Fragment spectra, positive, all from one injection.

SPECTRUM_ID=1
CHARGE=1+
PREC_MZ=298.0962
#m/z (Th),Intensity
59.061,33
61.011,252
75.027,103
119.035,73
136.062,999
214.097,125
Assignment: Putatively 5'-methylthioadenosine (C11H15N5O3S, [M+H]+): CSCC1OC(n2cnc3c(N)ncnc32)C(O)C1O. (Nucleosides, nucleotides, and analogues > 5-deoxyribonucleosides). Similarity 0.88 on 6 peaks. tR 98 s.
Assigned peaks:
  61.011 C2H5S+
  75.027 C3H7S+
  119.035 C5H3N4+ (loss of C6H13NO3S)
  136.062 C5H6N5+ protonated adenine

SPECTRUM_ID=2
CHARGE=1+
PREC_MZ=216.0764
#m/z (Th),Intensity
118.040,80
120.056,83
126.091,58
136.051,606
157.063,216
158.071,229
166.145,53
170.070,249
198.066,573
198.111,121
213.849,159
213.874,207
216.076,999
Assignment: Ion C11H10N3O2+, likely [M+H]+ of C11H9N3O2; structure open. tR 97 s.
Possible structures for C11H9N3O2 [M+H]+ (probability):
  OCc1ccc(-c2ncnc3[nH]ccc23)o1 (in silico) (0.17)
  something else (0.83)
Assigned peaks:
  118.040 C6H4N3+ (loss of C5H6O2)
  120.056 C6H6N3+ (loss of C5H4O2)
  136.051 C6H6N3O+ (loss of C5H4O)
  157.063 C9H7N3+•
  158.071 C9H8N3+ (loss of C2H2O2)
  170.070 C10H8N3+ (loss of CH2O2)
  198.066 C11H8N3O+ (loss of H2O)
  216.076 precursor

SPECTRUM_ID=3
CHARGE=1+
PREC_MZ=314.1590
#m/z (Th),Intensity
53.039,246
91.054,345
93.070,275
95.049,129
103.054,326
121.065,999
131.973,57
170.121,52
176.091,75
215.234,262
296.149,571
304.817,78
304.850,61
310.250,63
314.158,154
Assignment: Tentative composition C15H24NO6+. tR 112 s.
Assigned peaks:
  53.039 C4H5+
  91.054 C7H7+
  93.070 C7H9+
  95.049 C6H7O+
  103.054 C8H7+
  121.065 C8H9O+ (loss of C7H15NO5)
  176.091 C7H14NO4+ (loss of C8H10O2)
  296.149 C15H22NO5+ (loss of H2O)
  314.158 precursor

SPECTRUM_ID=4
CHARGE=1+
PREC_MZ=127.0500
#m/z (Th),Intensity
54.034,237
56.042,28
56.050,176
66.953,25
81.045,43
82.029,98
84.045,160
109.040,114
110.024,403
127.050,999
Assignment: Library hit: Thymine; C5H6N2O2; [M+H]+; Cc1c[nH]c(=O)[nH]c1=O. Class: Organoheterocyclic compounds > Diazines. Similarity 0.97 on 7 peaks. tR 108 s.
Assigned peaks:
  54.034 C3H4N+ (loss of C2H3NO2)
  56.050 C3H6N+ (loss of C2HNO2)
  81.045 C4H5N2+ (loss of CH2O2)
  82.029 C4H4NO+ (loss of CH3NO)
  84.045 C4H6NO+ (loss of HNCO)
  109.040 C5H5N2O+ (loss of H2O)
  110.024 C5H4NO2+ (loss of NH3)
  127.050 precursor

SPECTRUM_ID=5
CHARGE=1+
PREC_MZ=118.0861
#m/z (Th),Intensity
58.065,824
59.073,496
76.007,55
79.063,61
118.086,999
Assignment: Ion formula C5H12NO2+; adduct and structure open. Class: Carboxylic acids and derivatives. tR 107 s.
Assigned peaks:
  58.065 C3H8N+ (loss of C2H4O2)
  118.086 precursor

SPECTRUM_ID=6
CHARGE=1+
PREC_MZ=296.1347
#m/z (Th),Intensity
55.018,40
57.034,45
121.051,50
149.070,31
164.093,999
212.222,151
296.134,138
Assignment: Level 2: N6,N6-Dimethyladenosine | C12H17N5O4 | [M+H]+ | CN(C)c1ncnc2c1ncn2C1OC(CO)C(O)C1O. Compound class: Purine nucleosides. tR 97 s.
Assigned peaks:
  55.018 C3H3O+
  57.034 C3H5O+
  121.051 C5H5N4+ (loss of C7H13NO4)
  164.093 C7H10N5+ from *n1cnc2c(N(C)C)ncnc21
  296.134 precursor

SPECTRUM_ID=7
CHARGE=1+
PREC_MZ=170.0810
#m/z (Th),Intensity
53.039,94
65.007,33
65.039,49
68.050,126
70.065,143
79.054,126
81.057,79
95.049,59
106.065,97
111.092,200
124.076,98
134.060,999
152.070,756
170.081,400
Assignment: C8H11NO3, [M+H]+: pyridoxine or an isomer (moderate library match). c1(O)c(C)ncc(CO)c1CO. Class: Pyridines and derivatives. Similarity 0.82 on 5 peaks. tR 114 s.
Assigned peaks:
  79.054 C6H7+ (loss of C2H5NO3)
  95.049 C6H7O+ (loss of C2H5NO2)
  106.065 C7H8N+ (loss of CH2O2 + H2O)
  124.076 C7H10NO+ (loss of CH2O2)
  134.060 C8H8NO+ (loss of 2 H2O)
  152.070 C8H10NO2+ (loss of H2O)
  170.081 precursor

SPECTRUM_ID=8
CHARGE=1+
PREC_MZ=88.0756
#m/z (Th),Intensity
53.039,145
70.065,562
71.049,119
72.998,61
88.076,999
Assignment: Ion C4H10NO+, likely [M+H]+ of C4H9NO; structure open. tR 93 s.
Possible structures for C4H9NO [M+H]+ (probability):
  3-iminobutan-2-ol, CC(=N)C(C)O (0.07)
  4-iminobutan-2-ol, CC(O)CC=N (0.07)
  4-iminobutan-1-ol, N=CCCCO (0.05)
  something else (0.81)
Assigned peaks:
  53.039 C4H5+ (loss of H2O + NH3)
  70.065 C4H8N+ (loss of H2O)
  71.049 C4H7O+ (loss of NH3)
  88.076 precursor

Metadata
Mass spectrometer: Q Exactive
Run details: method: positive mode, MS2; run type: pooled QC
Study: "BeerOmics" Cold Spring Harbor metabolomics course
